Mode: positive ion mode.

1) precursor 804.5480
strong (>30%): 86.0964 [C5H12N+] 184.0731 [C5H15NO4P+] 804.5466 [C46H79NO8P+ (precursor)]
medium (5-30%): 57.0701 [C4H9+] 67.0543 [C5H7+] 69.0701 [C5H9+] 71.0731 72.0897 79.0544 [C6H7+] 81.0699 [C6H9+] 91.0542 [C7H7+] 95.0851 [C7H11+] 107.9566 122.0997 125.0001 [C2H6O4P+] 549.2557 621.4823 [C34H70O7P+] 642.3684 745.4902
Assignment: phosphatidylcholine; PC 38:7; C46H78NO8P; [M+H]+. Sum composition; the individual chains are not resolved. RT 14.1 min.

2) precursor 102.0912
strong (>30%): 56.9650 59.0606 60.0446 [C2H6NO+ (C3H6 lost)] 102.0912 [C5H12NO+ (precursor)]
medium (5-30%): 58.0654 [C3H8N+ (C2H4O lost)] 61.0401 74.0601 [C3H8NO+ (C2H4 lost)] 91.9222
weak (<5%): 56.0499 [C3H6N+ (C2H6O lost)] 74.0968
Assignment: The ion is C5H12NO+. RT 15.5 min.

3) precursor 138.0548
strong (>30%): 138.0550 [C7H8NO2+ (precursor)]
medium (5-30%): 50.0155 [C4H2+•] 51.0233 [C4H3+ (C3H5NO2 lost)] 53.0389 [C4H5+ (C3H3NO2 lost)] 65.0387 [C5H5+ (C2H3NO2 lost)] 67.0543 [C5H7+ (C2HNO2 lost)] 94.0652 [C6H8N+ (CO2 lost)] 96.0444 [C5H6NO+ (C2H2O lost)] 110.0601 [C6H8NO+ (CO lost)]
weak (<5%): 53.0025 [C3HO+ (C4H7NO lost)] 56.9650 65.0024 [C4HO+ (C3H7NO lost)] 77.9117 78.0339 [C5H4N+ (C2H4O2 lost)] 79.0417 [C5H5N+•] 80.0494 [C5H6N+ (C2H2O2 lost)] 91.9246 92.0493 [C6H6N+ (CH2O2 lost)] 93.0574 94.8856 95.0683 109.0521 [C6H7NO+•] 111.0635
Assignment: The ion is C7H8NO2+. Class: Pyridines and derivatives. RT 1.3 min.

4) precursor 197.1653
strong (>30%): 55.0546 [C4H7+] 67.0544 [C5H7+] 69.0699 [C5H9+] 81.0700 [C6H9+]
medium (5-30%): 53.0025 55.0182 56.0500 [C3H6N+] 57.0703 [C4H9+] 70.0654 79.0542 [C6H7+] 84.0444 84.0811 93.0700 [C7H9+] 95.0855 [C7H11+] 112.0757
Assignment: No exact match. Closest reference: Rilmenidine, C1COC(NC(C2CC2)C2CC2)=N1 ([M+H]+ 181.1335), shifted by +16.0313 (+CH4). So [M+H]+ of C11H20N2O. Treat the relationship as a lead only. RT 10.4 min.

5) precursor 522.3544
strong (>30%): 184.0733 [C5H15NO4P+]
medium (5-30%): 60.0810 [C3H10N+] 71.0731 86.0964 [C5H12N+] 98.9841 [H4O4P+] 124.9997 [C2H6O4P+] 522.3560 [C26H53NO7P+ (precursor)]
weak (<5%): 56.0497 185.0766 285.0198 402.1935
Assignment: The ion is C26H53NO7P+. RT 14.4 min.

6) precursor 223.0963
strong (>30%): 181.0858 [C10H13O3+ (C2H2O lost)]
medium (5-30%): 65.0387 [C5H5+] 71.0492 [C4H7O+] 121.0283 [C7H5O2+] 139.0389 [C7H7O3+ (C5H8O lost)] 163.0755 [C10H11O2+ (C2H4O2 lost)] 182.0896
weak (<5%): 50.0155 51.0233 53.0026 55.0182 57.0338 67.0543 79.0542 91.0540 93.0334 93.0699 95.0853 135.0441 152.0464 153.0542 [C8H9O3+ (C4H6O lost)]
Assignment: The ion is C12H15O4+. Class: Fatty Acyls. RT 9.0 min.

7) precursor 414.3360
strong (>30%): 414.3372 [C27H44NO2+ (precursor)]
medium (5-30%): 55.0546 [C4H7+] 56.0498 [C3H6N+] 98.0962 [C6H12N+]
weak (<5%): 53.0391 [C4H5+] 65.0386 [C5H5+] 67.0546 [C5H7+] 81.0699 [C6H9+] 91.0545 [C7H7+] 91.9237 161.0962 [C11H13O+] 278.9167
Assignment: Likely formula C27H43NO2 ([M+H]+, ion C27H44NO2+). RT 8.8 min.
Ranked candidates for C27H43NO2 [M+H]+: Ebeiedinone, CC1CCC2C(C)C3CCC4C(CC5C4CC(=O)C4CC(O)CCC45C)C3CN2C1 0.47; Isorubijervine, CC1CCC2C(C)C3C(CC4C5CC=C6CC(O)CCC6(C)C5CCC43CO)N2C1 0.09; Etioline, CC1CCC(C(C)C2C(O)CC3C4CC=C5CC(O)CCC5(C)C4CCC32C)=NC1 0.04; none of these 0.40

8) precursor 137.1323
strong (>30%): 65.0387 [C5H5+ (C5H12 lost)] 67.0544 [C5H7+ (C5H10 lost)] 81.0698 [C6H9+ (C4H8 lost)] 95.0855 [C7H11+ (C3H6 lost)] 109.0522 110.0600 137.1326 [C10H17+ (precursor)]
medium (5-30%): 50.0155 51.0233 [C4H3+ (C6H14 lost)] 53.0025 53.0388 [C4H5+ (C6H12 lost)] 55.0545 [C4H7+ (C6H10 lost)] 55.9347 56.9651 57.0702 [C4H9+ (C6H8 lost)] 69.0698 [C5H9+ (C5H8 lost)] 79.0541 [C6H7+ (C4H10 lost)] 80.0494 92.0497
weak (<5%): 64.9021 74.9595 78.0351 80.0573
Assignment: The ion is C10H17+. RT 6.3 min.

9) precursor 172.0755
strong (>30%): 72.0445 [C3H6NO+] 130.0650 [C9H8N+ (C2H2O lost)]
medium (5-30%): 50.0155 51.0233 [C4H3+] 55.0182 [C3H3O+] 55.0545 55.9347 89.0709 95.0489 [C6H7O+ (C5H3N lost)] 97.0076 99.0030 103.0541 [C8H7+ (C3H3NO lost)] 122.0193 131.0687 148.9772 150.0139
weak (<5%): 56.0580 87.8889 90.9031 143.8811 172.0753 [C11H10NO+ (precursor)]
Assignment: The ion is C11H10NO+. RT 8.0 min.
Ranked candidates for C11H11NO2 [M+H-H2O]+: Indole-3-propionic acid, O=C(O)CCc1c[nH]c2ccccc12 0.22; none of these 0.78

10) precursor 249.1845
strong (>30%): 51.0233 [C4H3+] 56.9651 67.0543 [C5H7+] 79.0542 [C6H7+] 81.0699 [C6H9+] 91.0543 [C7H7+] 93.0699 [C7H9+] 107.0855 [C8H11+] 121.1011 [C9H13+] 249.1847 [C16H25O2+ (precursor)]
medium (5-30%): 50.0155 [C4H2+•] 53.0025 [C3HO+] 53.0389 [C4H5+] 55.0182 [C3H3O+] 55.0546 [C4H7+] 65.0388 [C5H5+] 69.0701 [C5H9+] 83.0855 [C6H11+] 95.0492 [C6H7O+] 95.0854 [C7H11+] 105.0697 [C8H9+] 119.0857 [C9H11+] 133.1009 [C10H13+] 135.1166 [C10H15+] 137.0966 [C9H13O+] 153.0906 [C9H13O2+ (C7H12 lost)] 231.1746 [C16H23O+ (H2O lost)]
weak (<5%): 124.0876
Assignment: The ion is C16H25O2+. RT 11.2 min.

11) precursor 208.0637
strong (>30%): 56.9651 57.0702 [C4H9+] 73.0107 [C3H5S+] 119.0160 [C4H7O2S+ (C3H7NO2 lost)]
medium (5-30%): 50.0155 51.0233 [C4H3+] 53.0025 [C3HO+] 55.0183 [C3H3O+] 69.0335 [C4H5O+] 91.0212 [C3H7OS+] 95.0491 [C6H7O+] 97.0077 169.9009 174.9851 184.9690 191.0368 [C7H11O4S+ (NH3 lost)]
weak (<5%): 75.0098 76.0213 95.0435
Assignment: The ion is C7H14NO4S+. RT 1.9 min.
Ranked candidates for C7H13NO4S [M+H]+: Isobuteine, CC(CSCC(N)C(=O)O)C(=O)O 0.21; none of these 0.79

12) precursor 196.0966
strong (>30%): 55.0545 [C4H7+] 67.0543 [C5H7+] 81.0699 [C6H9+] 95.0856 [C7H11+]
medium (5-30%): 50.0154 51.0233 [C4H3+] 53.0025 [C3HO+] 53.0389 [C4H5+] 55.0181 [C3H3O+] 56.0497 [C3H6N+] 56.9650 57.0702 [C4H9+] 69.0699 [C5H9+] 70.0652 [C4H8N+] 79.0542 [C6H7+] 83.0856 [C6H11+] 84.0444 [C4H6NO+] 84.0808 [C5H10N+] 91.0545 [C7H7+] 93.0699 [C7H9+] 109.0648 [C7H9O+ (C3H5NO2 lost)] 137.0597 [C8H9O2+ (C2H5NO lost)] 179.0697 [C10H11O3+ (NH3 lost)]
weak (<5%): 94.0415 95.0493 98.0598 105.0697 [C8H9+ (C2H5NO3 lost)] 150.0908 [C9H12NO+ (CH2O2 lost)]
Assignment: Likely formula C10H13NO3 ([M+H]+, ion C10H14NO3+). RT 4.2 min.
Ranked candidates for C10H13NO3 [M+H]+: Tyrosine methyl ester, COC(=O)C(N)Cc1ccc(O)cc1 0.12; none of these 0.88

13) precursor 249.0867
strong (>30%): 118.0651 [C8H8N+] 188.0705 [C11H10NO2+ (CH3NO2 lost)]
medium (5-30%): 51.0233 [C4H3+] 56.9652 63.0231 [C5H3+] 65.0389 [C5H5+] 74.0237 [C2H4NO2+] 89.0388 [C7H5+] 95.0491 [C6H7O+] 115.0541 [C9H7+] 130.0654 [C9H8N+] 132.0809 [C9H10N+] 144.0804 [C10H10N+] 146.0601 [C9H8NO+] 159.0921 [C10H11N2+ (C2H2O4 lost)] 170.0595 [C11H8NO+ (CH5NO3 lost)] 176.0705 [C10H10NO2+ (C2H3NO2 lost)] 189.0739 205.0978 [C11H13N2O2+ (CO2 lost)]
weak (<5%): 50.0503 53.0390 [C4H5+]
Assignment: Likely formula C12H12N2O4 ([M+H]+, ion C12H13N2O4+). RT 4.6 min.
Ranked candidates for C12H12N2O4 [M+H]+: 3-(2-amino-2-carboxyethyl)indole-1-carboxylic acid, NC(Cc1cn(C(=O)O)c2ccccc12)C(=O)O 0.30; 2-(carboxyamino)-3-(1H-indol-3-yl)propanoic acid, O=C(O)NC(Cc1c[nH]c2ccccc12)C(=O)O 0.30; none of these 0.40

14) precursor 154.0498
strong (>30%): 53.0026 [C3HO+] 53.0390 [C4H5+] 80.0495 [C5H6N+ (C2H2O3 lost)] 92.0494 [C6H6N+ (CH2O3 lost)] 96.0443 [C5H6NO+ (C2H2O2 lost)] 110.0600 [C6H8NO+ (CO2 lost)] 126.0548 [C6H8NO2+ (CO lost)] 154.0497 [C7H8NO3+ (precursor)]
medium (5-30%): 50.0155 [C4H2+•] 51.0234 [C4H3+] 51.9404 55.9347 65.0388 [C5H5+ (C2H3NO3 lost)] 67.0417 67.9350 70.0288 [C3H4NO+ (C4H4O2 lost)] 70.0652 [C4H8N+ (C3O3 lost)] 72.9372 78.0339 [C5H4N+ (C2H4O3 lost)] 108.0444 [C6H6NO+ (CH2O2 lost)]
Assignment: Likely formula C7H7NO3 ([M+H]+, ion C7H8NO3+). Class: Pyridines and derivatives. RT 2.3 min.

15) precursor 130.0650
strong (>30%): 50.0155 [C4H2+•] 95.0492 130.0651 [C9H8N+ (precursor)]
medium (5-30%): 51.0233 [C4H3+ (C5H5N lost)] 53.0025 53.0390 [C4H5+ (C5H3N lost)] 55.9347 56.9650 97.0076 103.0541 [C8H7+ (HCN lost)] 105.0449
weak (<5%): 60.9579 62.0151 65.0024 71.9293 72.9371 74.0151 77.0386 [C6H5+ (C3H3N lost)] 84.0809 88.9526 91.9221 106.0480 108.9450
Assignment: The ion is C9H8N+. RT 4.5 min.

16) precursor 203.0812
strong (>30%): 51.0233 [C4H3+] 56.9651 130.0651 [C9H8N+ (C2H3NO2 lost)] 157.0757 [C10H9N2+ (CH2O2 lost)] 203.0813 [C11H11N2O2+ (precursor)]
medium (5-30%): 50.0155 [C4H2+•] 53.0025 [C3HO+] 55.9348 63.0232 [C5H3+] 63.9425 86.0964 95.0490 [C6H7O+] 116.9662 131.0689
weak (<5%): 53.0390 56.0498 57.0701 60.0446 [C2H6NO+] 62.0154 69.0701 75.0230 91.0541 97.0077 156.9976 158.0790 179.0225 181.0107 197.0328
Assignment: The ion is C11H11N2O2+. RT 2.3 min.

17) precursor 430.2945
strong (>30%): 76.0393 [C2H6NO2+] 79.0543 [C6H7+] 91.0542 [C7H7+] 337.2520 [C24H33O+ (C2H7NO3 lost)] 412.2845 [C26H38NO3+ (H2O lost)] 430.2952 [C26H40NO4+ (precursor)]
medium (5-30%): 53.0390 [C4H5+] 55.0546 [C4H7+] 67.0544 [C5H7+] 81.0699 [C6H9+] 93.0698 [C7H9+] 95.0491 [C6H7O+] 95.0855 [C7H11+] 105.0700 [C8H9+] 115.0542 [C9H7+] 119.0854 [C9H11+] 128.0622 [C10H8+•] 129.0700 [C10H9+] 141.0699 [C11H9+] 158.0813 [C7H12NO3+] 159.1169 [C12H15+] 199.1479 [C15H19+] 209.1325 [C16H17+] 213.1637 [C16H21+] 227.1431 [C16H19O+] 227.1780 319.2423 [C24H31+] 413.2865
Assignment: The ion is C26H40NO4+. Class: Steroids and steroid derivatives. RT 8.9 min.

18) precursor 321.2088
strong (>30%): 55.0182 [C3H3O+] 57.0702 [C4H9+] 102.9849 [C3H3O2S+] 120.9954 [C3H5O3S+] 135.0112 [C4H7O3S+]
medium (5-30%): 71.0856 [C5H11+] 74.9901 [C2H3OS+] 75.0359 85.1010 [C6H13+] 299.1588
weak (<5%): 54.9857
Assignment: Likely formula C16H32O4S ([M+H]+, ion C16H33O4S+). RT 15.2 min.
Ranked candidates for C16H32O4S [M+H]+: CCCCCCCCCCCCS(=O)(=O)CCC(=O)OC (in silico) 0.14; none of these 0.86

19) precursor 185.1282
strong (>30%): 98.0601 [C5H8NO+ (C4H9NO lost)] 126.0913 [C7H12NO+ (C2H5NO lost)]
medium (5-30%): 53.0026 [C3HO+] 55.0546 [C4H7+] 69.0336 [C4H5O+] 69.0700 [C5H9+] 70.0651 [C4H8N+] 100.0754 [C5H10NO+ (C4H7NO lost)] 125.1074 [C7H13N2+ (C2H4O2 lost)] 127.0940 143.1180 [C7H15N2O+ (C2H2O lost)] 185.1284 [C9H17N2O2+ (precursor)]
weak (<5%): 55.9347 56.9652 57.0701 [C4H9+]
Assignment: The ion is C9H17N2O2+. Class: Pyrrolidines. RT 4.1 min.

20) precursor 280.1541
strong (>30%): 85.0284 [C4H5O2+] 280.1545 [C15H22NO4+ (precursor)]
medium (5-30%): 56.9650 60.0810 [C3H10N+] 65.0388 [C5H5+] 91.0542 [C7H7+]
weak (<5%): 85.0900 145.9645
Assignment: The ion is C15H22NO4+. Class: Fatty Acyls. RT 5.7 min.

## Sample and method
Source: Homo sapiens
Instrument: Q Exactive
Material: plasma
Clinical group: first episode psychosis
Data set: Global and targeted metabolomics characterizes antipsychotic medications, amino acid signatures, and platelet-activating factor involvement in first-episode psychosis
